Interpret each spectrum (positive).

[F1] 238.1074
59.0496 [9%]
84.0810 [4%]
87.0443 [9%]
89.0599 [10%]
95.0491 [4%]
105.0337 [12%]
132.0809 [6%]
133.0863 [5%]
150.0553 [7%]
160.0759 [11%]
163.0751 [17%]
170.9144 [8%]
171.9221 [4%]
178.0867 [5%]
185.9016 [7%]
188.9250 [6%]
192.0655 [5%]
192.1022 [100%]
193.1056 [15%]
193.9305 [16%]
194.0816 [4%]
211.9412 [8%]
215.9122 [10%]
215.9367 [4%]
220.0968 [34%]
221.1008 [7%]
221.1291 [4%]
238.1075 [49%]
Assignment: The ion is C12H16NO4+. Retention time: 40 s.
Annotated peaks: 59.0496 = C3H7O+; 84.0810 = C5H10N+; 87.0443 = C4H7O2+; 89.0599 = C4H9O2+; 95.0491 = C6H7O+; 105.0337 = C7H5O+; 132.0809 = C9H10N+; 133.0863 = C6H13O3+; 150.0553 = C8H8NO2+ loss of C4H8O2; 160.0759 = C10H10NO+ loss of C2H6O3; 163.0751 = C10H11O2+ loss of C2H5NO2; 178.0867 = C10H12NO2+ loss of C2H4O2; 192.0655 = C10H10NO3+ loss of C2H6O; 192.1022 = C11H14NO2+ loss of CH2O2; 194.0816 = C10H12NO3+ loss of C2H4O; 220.0968 = C12H14NO3+ loss of H2O; 238.1075 = C12H16NO4+ precursor

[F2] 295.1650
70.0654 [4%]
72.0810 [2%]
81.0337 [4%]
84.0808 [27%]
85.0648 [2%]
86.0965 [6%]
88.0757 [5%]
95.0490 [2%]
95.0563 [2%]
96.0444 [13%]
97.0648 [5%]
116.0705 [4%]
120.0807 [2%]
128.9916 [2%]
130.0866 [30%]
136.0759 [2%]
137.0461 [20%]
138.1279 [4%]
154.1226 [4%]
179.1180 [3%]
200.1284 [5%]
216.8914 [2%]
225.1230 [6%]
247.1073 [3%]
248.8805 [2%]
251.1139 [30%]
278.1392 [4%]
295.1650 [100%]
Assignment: The ion is C15H23N2O4+. Retention time: 41 s.
Annotated peaks: 70.0654 = C4H8N+; 72.0810 = C4H10N+; 81.0337 = C5H5O+; 84.0808 = C5H10N+; 85.0648 = C5H9O+; 86.0965 = C5H12N+; 88.0757 = C4H10NO+; 95.0490 = C6H7O+; 96.0444 = C5H6NO+; 97.0648 = C6H9O+; 116.0705 = C5H10NO2+; 120.0807 = C8H10N+; 130.0866 = C6H12NO2+; 136.0759 = C8H10NO+; 138.1279 = C9H16N+; 154.1226 = C9H16NO+; 179.1180 = C10H15N2O+; 200.1284 = C10H18NO3+ loss of C5H5NO; 225.1230 = C11H17N2O3+ loss of C4H6O; 247.1073 = C13H15N2O3+ loss of C2H8O; 278.1392 = C15H20NO4+ loss of NH3; 295.1650 = C15H23N2O4+ precursor
Ranked candidates for C15H23N2O4 [M]+: CC(C)C(NC(=O)CCCC[n+]1cccc(O)c1)C(=O)O (in silico) 13%; other 87%

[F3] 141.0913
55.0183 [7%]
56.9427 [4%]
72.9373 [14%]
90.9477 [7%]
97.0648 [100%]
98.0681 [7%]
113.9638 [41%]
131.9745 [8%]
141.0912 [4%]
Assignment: The ion is C8H13O2+. Retention time: 41 s.
Annotated peaks: 55.0183 = C3H3O+ loss of C5H10O; 97.0648 = C6H9O+ loss of C2H4O; 141.0912 = C8H13O2+ precursor
Ranked candidates for C8H12O2 [M+H]+: ethenyl hex-2-enoate, C=COC(=O)C=CCCC 23%; 6-ethenoxyhex-1-en-3-one, C=COCCCC(=O)C=C 7%; CCCC=CC(=O)CC=O (in silico) 5%; 5-oxooct-6-enal, CC=CC(=O)CCCC=O 4%; ethenyl 4-methylpent-2-enoate, C=COC(=O)C=CC(C)C 4%; other 57%

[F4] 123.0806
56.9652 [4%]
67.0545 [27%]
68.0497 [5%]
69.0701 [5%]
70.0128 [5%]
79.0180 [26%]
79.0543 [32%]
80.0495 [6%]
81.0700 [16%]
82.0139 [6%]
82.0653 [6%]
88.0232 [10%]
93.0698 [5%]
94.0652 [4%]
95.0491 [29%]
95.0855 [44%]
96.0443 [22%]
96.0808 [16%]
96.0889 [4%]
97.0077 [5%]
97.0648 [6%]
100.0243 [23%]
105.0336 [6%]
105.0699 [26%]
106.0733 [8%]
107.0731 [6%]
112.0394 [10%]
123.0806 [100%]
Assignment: The ion is C8H11O+. Possibly formed in the source. Retention time: 41 s.
Annotated peaks: 67.0545 = C5H7+ loss of C3H4O; 69.0701 = C5H9+ loss of C3H2O; 79.0180 = C5H3O+ loss of C3H8; 79.0543 = C6H7+ loss of C2H4O; 81.0700 = C6H9+ loss of C2H2O; 93.0698 = C7H9+ loss of CH2O; 95.0491 = C6H7O+ loss of C2H4; 95.0855 = C7H11+ loss of CO; 97.0648 = C6H9O+ loss of C2H2; 105.0699 = C8H9+ loss of H2O; 123.0806 = C8H11O+ precursor

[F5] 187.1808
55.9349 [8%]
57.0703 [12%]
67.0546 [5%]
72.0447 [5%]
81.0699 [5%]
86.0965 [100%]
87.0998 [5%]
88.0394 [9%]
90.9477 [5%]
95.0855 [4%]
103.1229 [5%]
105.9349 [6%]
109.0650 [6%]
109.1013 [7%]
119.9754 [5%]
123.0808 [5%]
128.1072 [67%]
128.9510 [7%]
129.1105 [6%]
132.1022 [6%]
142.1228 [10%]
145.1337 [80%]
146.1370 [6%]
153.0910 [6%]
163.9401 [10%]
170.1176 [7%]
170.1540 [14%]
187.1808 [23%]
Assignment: Ion C10H23N2O+, likely [M+H]+ of C10H22N2O; structure open. Retention time: 42 s.
Annotated peaks: 57.0703 = C4H9+; 67.0546 = C5H7+; 72.0447 = C3H6NO+; 81.0699 = C6H9+; 86.0965 = C5H12N+; 95.0855 = C7H11+ loss of C3H12N2O; 103.1229 = C5H15N2+ loss of C5H8O; 109.1013 = C8H13+ loss of C2H10N2O; 128.1072 = C7H14NO+ loss of C3H9N; 142.1228 = C8H16NO+ loss of C2H7N; 145.1337 = C7H17N2O+ loss of C3H6; 170.1540 = C10H20NO+ loss of NH3; 187.1808 = C10H23N2O+ precursor

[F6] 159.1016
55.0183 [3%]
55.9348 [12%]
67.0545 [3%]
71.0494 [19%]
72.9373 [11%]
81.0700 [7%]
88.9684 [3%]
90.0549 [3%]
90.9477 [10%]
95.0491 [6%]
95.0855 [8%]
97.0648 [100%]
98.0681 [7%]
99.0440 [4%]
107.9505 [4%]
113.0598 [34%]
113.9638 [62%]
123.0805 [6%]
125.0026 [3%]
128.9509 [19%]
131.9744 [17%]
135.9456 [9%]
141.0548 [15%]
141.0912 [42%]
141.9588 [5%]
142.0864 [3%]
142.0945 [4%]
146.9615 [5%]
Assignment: Ion C8H15O3+, likely [M+H]+ of C8H14O3; structure open. Retention time: 43 s.
Annotated peaks: 71.0494 = C4H7O+ loss of C4H8O2; 81.0700 = C6H9+ loss of C2H6O3; 95.0491 = C6H7O+ loss of C2H8O2; 95.0855 = C7H11+ loss of CH2O2 + H2O; 97.0648 = C6H9O+ loss of C2H6O2; 99.0440 = C5H7O2+ loss of C3H8O; 113.0598 = C6H9O2+ loss of C2H6O; 123.0805 = C8H11O+ loss of 2 H2O; 141.0912 = C8H13O2+ loss of H2O

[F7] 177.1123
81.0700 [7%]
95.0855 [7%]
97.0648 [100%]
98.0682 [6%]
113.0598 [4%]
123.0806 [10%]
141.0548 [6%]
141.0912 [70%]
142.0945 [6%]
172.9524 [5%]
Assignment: Ion C8H17O4+, likely [M+H]+ of C8H16O4; structure open. Retention time: 44 s.
Annotated peaks: 81.0700 = C6H9+ loss of C2H8O4; 95.0855 = C7H11+ loss of CH6O4; 97.0648 = C6H9O+ loss of C2H8O3; 113.0598 = C6H9O2+ loss of C2H8O2; 123.0806 = C8H11O+ loss of 3 H2O; 141.0912 = C8H13O2+ loss of 2 H2O
Ranked candidates for C8H16O4 [M+H]+: CC(O)C1(O)CCC(O)OC1C (in silico) 18%; 2,3-Dihydropyrenophorolic acid, CC(O)CCC(O)CCC(=O)O 4%; other 78%

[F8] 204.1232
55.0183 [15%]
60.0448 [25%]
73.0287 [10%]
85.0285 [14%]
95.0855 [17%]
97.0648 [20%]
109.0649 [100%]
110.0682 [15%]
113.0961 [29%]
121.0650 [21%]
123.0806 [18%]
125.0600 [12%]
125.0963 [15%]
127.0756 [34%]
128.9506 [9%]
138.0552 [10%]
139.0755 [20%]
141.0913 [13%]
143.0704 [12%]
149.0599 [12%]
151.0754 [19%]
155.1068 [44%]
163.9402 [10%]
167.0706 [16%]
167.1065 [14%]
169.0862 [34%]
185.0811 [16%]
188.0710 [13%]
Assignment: The ion is C9H18NO4+. Retention time: 44 s.
Annotated peaks: 55.0183 = C3H3O+; 73.0287 = C3H5O2+; 85.0285 = C4H5O2+; 95.0855 = C7H11+; 97.0648 = C6H9O+; 109.0649 = C7H9O+ loss of C2H9NO3; 113.0961 = C7H13O+ loss of C2H5NO3; 121.0650 = C8H9O+ loss of CH9NO3; 123.0806 = C8H11O+ loss of CH7NO3; 125.0600 = C7H9O2+ loss of C2H9NO2; 125.0963 = C8H13O+ loss of CH5NO3; 127.0756 = C7H11O2+ loss of C2H7NO2; 139.0755 = C8H11O2+ loss of CH7NO2; 141.0913 = C8H13O2+ loss of CH5NO2; 143.0704 = C7H11O3+ loss of C2H7NO; 151.0754 = C9H11O2+ loss of 2 H2O + NH3; 169.0862 = C9H13O3+ loss of H2O + NH3

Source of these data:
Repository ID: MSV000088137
